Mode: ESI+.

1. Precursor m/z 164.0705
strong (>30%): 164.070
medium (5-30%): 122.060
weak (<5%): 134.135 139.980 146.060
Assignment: Ion C9H10NO2+, likely [M+H]+ of C9H9NO2; structure open. RT = 1.1 min.
Structure candidates for C9H9NO2 [M+H]+, most likely first: 0.22 O=C1CCc2cccc(O)c2N1; 0.11 O=C1CCc2cc(O)ccc2N1; 0.09 N-(3-methylidene-6-oxocyclohexa-1,4-dien-1-yl)acetamide, C=C1C=CC(=O)C(NC(C)=O)=C1; 0.58 something else
Assigned peaks: 164.070: C9H10NO2+ precursor; 146.060: C9H8NO+ loss of H2O; 122.060: C7H8NO+ loss of C2H2O

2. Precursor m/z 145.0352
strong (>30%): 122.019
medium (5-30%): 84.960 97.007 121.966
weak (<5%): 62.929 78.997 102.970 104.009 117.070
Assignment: Unknown. RT = 1.5 min

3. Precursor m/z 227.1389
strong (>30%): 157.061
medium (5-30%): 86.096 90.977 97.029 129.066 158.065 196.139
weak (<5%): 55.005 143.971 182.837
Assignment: Ion C11H19N2O3+, likely [M+H]+ of C11H18N2O3; structure open. Likely class: Azolidines. RT = 1.9 min.
Structure candidates for C11H18N2O3 [M+H]+, most likely first: 0.30 pentobarbital, CCCC(C)C1(CC)C(=O)NC(=O)NC1=O; 0.07 5-ethyl-5-pentan-3-yl-1,3-diazinane-2,4,6-trione, CCC(CC)C1(CC)C(=O)NC(=O)NC1=O; 0.04 Amobarbital, CCC1(CCC(C)C)C(=O)N=C(O)NC1=O; 0.03 5-ethyl-5-(2-methylbutan-2-yl)-1,3-diazinane-2,4,6-trione, CCC(C)(C)C1(CC)C(=O)NC(=O)NC1=O; 0.56 something else
Assigned peaks: 157.061: C6H9N2O3+ loss of C5H10; 129.066: C5H9N2O2+ loss of C6H10O; 97.029: C5H5O2+ loss of C6H14N2O; 86.096: C5H12N+ loss of C6H7NO3

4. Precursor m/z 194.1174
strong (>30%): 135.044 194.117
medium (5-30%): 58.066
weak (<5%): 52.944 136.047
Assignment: Ion C11H16NO2+, likely [M+H]+ of C11H15NO2; structure open. RT = 2.1 min.
Structure candidates for C11H15NO2 [M+H]+, most likely first: 0.23 1,3-Benzodioxolylbutanamine, CCC(N)Cc1ccc2c(c1)OCO2; 0.04 3-[[ethyl(methyl)amino]methyl]benzoic acid, CCN(C)Cc1cccc(C(=O)O)c1; 0.73 something else
Assigned peaks: 194.117: C11H16NO2+ precursor; 135.044: C8H7O2+ loss of C3H9N; 58.066: C3H8N+ loss of C8H8O2

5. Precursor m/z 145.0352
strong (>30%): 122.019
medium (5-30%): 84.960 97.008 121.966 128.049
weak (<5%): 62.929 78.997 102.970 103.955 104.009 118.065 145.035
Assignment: Unassigned. RT = 2.4 min

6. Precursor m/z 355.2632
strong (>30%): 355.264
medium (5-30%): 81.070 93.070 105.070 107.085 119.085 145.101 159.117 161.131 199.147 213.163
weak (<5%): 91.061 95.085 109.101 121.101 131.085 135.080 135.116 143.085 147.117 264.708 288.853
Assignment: Ion formula C24H35O2+; adduct and structure open. Likely class: Steroids and steroid derivatives. RT = 3.8 min.
Assigned peaks: 355.264: C24H35O2+ precursor; 213.163: C16H21+ loss of C8H14O2; 199.147: C15H19+ loss of C9H16O2; 161.131: C12H17+ loss of C12H18O2; 159.117: C12H15+ loss of C12H20O2; 147.117: C11H15+; 145.101: C11H13+; 143.085: C11H11+; 135.116: C10H15+; 135.080: C9H11O+; 131.085: C10H11+; 121.101: C9H13+; 119.085: C9H11+; 109.101: C8H13+; 107.085: C8H11+; 105.070: C8H9+; 95.085: C7H11+; 93.070: C7H9+; 81.070: C6H9+

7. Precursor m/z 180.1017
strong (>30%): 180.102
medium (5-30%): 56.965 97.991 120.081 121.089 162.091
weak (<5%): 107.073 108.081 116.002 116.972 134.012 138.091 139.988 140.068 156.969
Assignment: Ion formula C10H14NO2+; adduct and structure open. RT = 3.9 min.
Assigned peaks: 180.102: C10H14NO2+ precursor; 162.091: C10H12NO+ loss of H2O; 138.091: C8H12NO+ loss of C2H2O; 121.089: C8H11N+•; 120.081: C8H10N+ loss of C2H4O2

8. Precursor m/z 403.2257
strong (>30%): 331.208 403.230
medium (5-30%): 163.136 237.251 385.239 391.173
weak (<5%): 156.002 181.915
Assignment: Unassigned. RT = 3.9 min

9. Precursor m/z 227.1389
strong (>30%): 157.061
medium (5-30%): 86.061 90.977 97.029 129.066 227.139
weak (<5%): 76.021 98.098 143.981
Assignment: Ion C11H19N2O3+, likely [M+H]+ of C11H18N2O3; structure open. Likely class: Azolidines. RT = 4.0 min.
Structure candidates for C11H18N2O3 [M+H]+, most likely first: 0.30 pentobarbital, CCCC(C)C1(CC)C(=O)NC(=O)NC1=O; 0.07 5-ethyl-5-pentan-3-yl-1,3-diazinane-2,4,6-trione, CCC(CC)C1(CC)C(=O)NC(=O)NC1=O; 0.04 Amobarbital, CCC1(CCC(C)C)C(=O)N=C(O)NC1=O; 0.03 5-ethyl-5-(2-methylbutan-2-yl)-1,3-diazinane-2,4,6-trione, CCC(C)(C)C1(CC)C(=O)NC(=O)NC1=O; 0.56 something else
Assigned peaks: 227.139: C11H19N2O3+ precursor; 157.061: C6H9N2O3+ loss of C5H10; 129.066: C5H9N2O2+ loss of C6H10O; 97.029: C5H5O2+ loss of C6H14N2O; 86.061: C4H8NO+ loss of C7H11NO2

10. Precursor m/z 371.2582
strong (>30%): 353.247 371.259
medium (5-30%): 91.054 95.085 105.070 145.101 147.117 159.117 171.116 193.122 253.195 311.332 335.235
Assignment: Ion formula C24H35O3+; adduct and structure open. Likely class: Steroids and steroid derivatives. RT = 4.0 min.
Assigned peaks: 371.259: C24H35O3+ precursor; 353.247: C24H33O2+ loss of H2O; 253.195: C19H25+ loss of C5H10O3; 193.122: C12H17O2+ loss of C12H18O; 171.116: C13H15+; 159.117: C12H15+; 147.117: C11H15+; 145.101: C11H13+; 105.070: C8H9+; 95.085: C7H11+; 91.054: C7H7+

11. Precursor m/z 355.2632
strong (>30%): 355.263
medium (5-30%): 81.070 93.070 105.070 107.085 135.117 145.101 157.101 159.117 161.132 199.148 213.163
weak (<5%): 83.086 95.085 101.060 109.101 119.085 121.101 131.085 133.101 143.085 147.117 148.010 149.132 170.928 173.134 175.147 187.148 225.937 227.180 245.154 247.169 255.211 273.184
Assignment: Ion formula C24H35O2+; adduct and structure open. Likely class: Steroids and steroid derivatives. RT = 4.1 min.
Structure candidates for C24H38O4 [M+H-2H2O]+, most likely first: 0.33 Apocholic acid, CC(CCC(=O)O)C1CCC2=C3CCC4CC(O)CCC4(C)C3CC(O)C21C; 0.11 CC(CCC(=O)O)C1CCC2C3C(O)CC4CCC=CC4(C)C3CC(O)C12C; 0.56 something else
Assigned peaks: 355.263: C24H35O2+ precursor; 273.184: C18H25O2+ loss of C6H10; 255.211: C19H27+ loss of C5H8O2; 247.169: C16H23O2+ loss of C8H12; 245.154: C16H21O2+ loss of C8H14; 227.180: C17H23+ loss of C7H12O2; 213.163: C16H21+ loss of C8H14O2; 199.148: C15H19+ loss of C9H16O2; 187.148: C14H19+ loss of C10H16O2; 175.147: C13H19+ loss of C11H16O2; 161.132: C12H17+ loss of C12H18O2; 159.117: C12H15+ loss of C12H20O2; 157.101: C12H13+ loss of C12H22O2; 149.132: C11H17+; 147.117: C11H15+; 145.101: C11H13+; 143.085: C11H11+; 135.117: C10H15+; 133.101: C10H13+; 131.085: C10H11+; 121.101: C9H13+; 119.085: C9H11+; 109.101: C8H13+; 107.085: C8H11+; 105.070: C8H9+; 101.060: C5H9O2+; 95.085: C7H11+; 93.070: C7H9+; 83.086: C6H11+; 81.070: C6H9+

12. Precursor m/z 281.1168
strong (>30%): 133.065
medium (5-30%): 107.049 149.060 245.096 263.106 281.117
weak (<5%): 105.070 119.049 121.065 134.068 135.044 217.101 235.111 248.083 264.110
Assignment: Ion formula C18H17O3+; adduct and structure open. Likely class: Furanoid lignans. RT = 4.2 min.
Structure candidates for C18H18O4 [M+H-H2O]+, most likely first: 0.30 Enterolactone, O=C1OCC(Cc2cccc(O)c2)C1Cc1cccc(O)c1; 0.70 something else
Assigned peaks: 281.117: C18H17O3+ precursor; 263.106: C18H15O2+ loss of H2O; 245.096: C18H13O+ loss of 2 H2O; 149.060: C9H9O2+ loss of C9H8O; 133.065: C9H9O+ loss of C9H8O2; 107.049: C7H7O+ loss of C11H10O2

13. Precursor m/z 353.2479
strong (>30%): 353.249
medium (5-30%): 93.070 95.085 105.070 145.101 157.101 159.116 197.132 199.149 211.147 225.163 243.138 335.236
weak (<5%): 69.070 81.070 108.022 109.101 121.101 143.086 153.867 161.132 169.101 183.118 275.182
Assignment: Ion formula C24H33O2+; adduct and structure open. Likely class: Steroids and steroid derivatives. Possibly formed in the source. RT = 4.2 min.
Assigned peaks: 353.249: C24H33O2+ precursor; 335.236: C24H31O+ loss of H2O; 243.138: C16H19O2+ loss of C8H14; 225.163: C17H21+ loss of C7H12O2; 199.149: C15H19+ loss of C9H14O2; 197.132: C15H17+ loss of C9H16O2; 183.118: C14H15+ loss of C10H18O2; 169.101: C13H13+ loss of C11H20O2; 161.132: C12H17+ loss of C12H16O2; 159.116: C12H15+ loss of C12H18O2; 157.101: C12H13+ loss of C12H20O2; 145.101: C11H13+; 143.086: C11H11+; 121.101: C9H13+; 109.101: C8H13+; 105.070: C8H9+; 95.085: C7H11+; 93.070: C7H9+; 81.070: C6H9+; 69.070: C5H9+

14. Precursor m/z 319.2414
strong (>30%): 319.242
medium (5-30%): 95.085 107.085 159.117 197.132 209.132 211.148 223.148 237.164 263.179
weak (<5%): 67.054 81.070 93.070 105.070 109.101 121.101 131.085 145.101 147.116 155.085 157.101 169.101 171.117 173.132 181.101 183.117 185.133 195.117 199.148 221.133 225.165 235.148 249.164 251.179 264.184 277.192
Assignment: Ion formula C24H31+; adduct and structure open. Another ion of the same compound would help confirm this. RT = 4.5 min.
Assigned peaks: 319.242: C24H31+ precursor; 263.179: C20H23+ loss of C4H8; 251.179: C19H23+ loss of C5H8; 249.164: C19H21+ loss of C5H10; 237.164: C18H21+ loss of C6H10; 235.148: C18H19+ loss of C6H12; 223.148: C17H19+ loss of C7H12; 221.133: C17H17+ loss of C7H14; 211.148: C16H19+ loss of C8H12; 209.132: C16H17+ loss of C8H14; 199.148: C15H19+ loss of C9H12; 197.132: C15H17+ loss of C9H14; 195.117: C15H15+ loss of C9H16; 185.133: C14H17+ loss of C10H14; 183.117: C14H15+ loss of C10H16; 181.101: C14H13+ loss of C10H18; 173.132: C13H17+ loss of C11H14; 171.117: C13H15+ loss of C11H16; 169.101: C13H13+ loss of C11H18; 159.117: C12H15+ loss of C12H16; 157.101: C12H13+ loss of C12H18; 155.085: C12H11+ loss of C12H20; 147.116: C11H15+ loss of C13H16; 145.101: C11H13+ loss of C13H18; 131.085: C10H11+ loss of C14H20; 121.101: C9H13+ loss of C15H18; 109.101: C8H13+; 107.085: C8H11+; 105.070: C8H9+; 95.085: C7H11+; 93.070: C7H9+; 81.070: C6H9+; 67.054: C5H7+

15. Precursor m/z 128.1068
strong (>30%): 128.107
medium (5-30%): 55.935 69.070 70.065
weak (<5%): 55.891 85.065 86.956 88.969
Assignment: Ion formula C7H14NO+; adduct and structure open. RT = 4.6 min.
Assigned peaks: 128.107: C7H14NO+ precursor; 70.065: C4H8N+ loss of C3H6O; 69.070: C5H9+ loss of C2H5NO

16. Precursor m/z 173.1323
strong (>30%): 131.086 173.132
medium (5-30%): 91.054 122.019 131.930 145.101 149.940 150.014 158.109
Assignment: Ion formula C13H17+; adduct and structure open. RT = 4.7 min.
Structure candidates, most likely first: 0.18 1,4,4-trimethyl-2,3-dihydronaphthalen-1-ol, CC1(C)CCC(C)(O)c2ccccc21 as [M+H-H2O]+; 0.06 1,1,6-Trimethyl-1,2-dihydronaphthalene, Cc1ccc2c(c1)C=CCC2(C)C as [M+H]+; 0.05 2-(5,6,7,8-tetrahydronaphthalen-2-yl)propan-2-ol, CC(C)(O)c1ccc2c(c1)CCCC2 as [M+H-H2O]+; 0.71 something else
Assigned peaks: 173.132: C13H17+ precursor; 158.109: C12H14+•; 145.101: C11H13+ loss of C2H4; 131.086: C10H11+ loss of C3H6; 91.054: C7H7+ loss of C6H10

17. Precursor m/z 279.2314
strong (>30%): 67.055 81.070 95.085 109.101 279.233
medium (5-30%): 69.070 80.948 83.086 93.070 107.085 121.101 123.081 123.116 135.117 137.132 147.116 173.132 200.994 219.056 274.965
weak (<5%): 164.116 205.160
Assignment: Ion formula C18H31O2+; adduct and structure open. Likely class: Fatty Acyls. RT = 4.8 min.
Assigned peaks: 279.233: C18H31O2+ precursor; 147.116: C11H15+ loss of C7H16O2; 137.132: C10H17+ loss of C8H14O2; 135.117: C10H15+ loss of C8H16O2; 123.116: C9H15+ loss of C9H16O2; 123.081: C8H11O+ loss of C10H20O; 121.101: C9H13+ loss of C9H18O2; 109.101: C8H13+ loss of C10H18O2; 107.085: C8H11+ loss of C10H20O2; 95.085: C7H11+ loss of C11H20O2; 93.070: C7H9+ loss of C11H22O2; 83.086: C6H11+ loss of C12H20O2; 81.070: C6H9+ loss of C12H22O2; 69.070: C5H9+; 67.055: C5H7+

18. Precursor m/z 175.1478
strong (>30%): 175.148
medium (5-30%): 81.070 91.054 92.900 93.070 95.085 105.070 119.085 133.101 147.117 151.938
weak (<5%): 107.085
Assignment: Ion formula C13H19+; adduct and structure open. RT = 5.3 min.
Assigned peaks: 175.148: C13H19+ precursor; 147.117: C11H15+ loss of C2H4; 133.101: C10H13+ loss of C3H6; 119.085: C9H11+ loss of C4H8; 107.085: C8H11+ loss of C5H8; 105.070: C8H9+ loss of C5H10; 95.085: C7H11+ loss of C6H8; 93.070: C7H9+ loss of C6H10; 91.054: C7H7+ loss of C6H12; 81.070: C6H9+ loss of C7H10

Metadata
Sample origin: Rattus norvegicus
Instrument: Q Exactive
Run details: method: C18 reverse phase, positive mode, Q Exactive; setting: site NY; extract: 50% MeOH; material: cecum
Dataset: CMI - SEED - Cecum Metabolomics
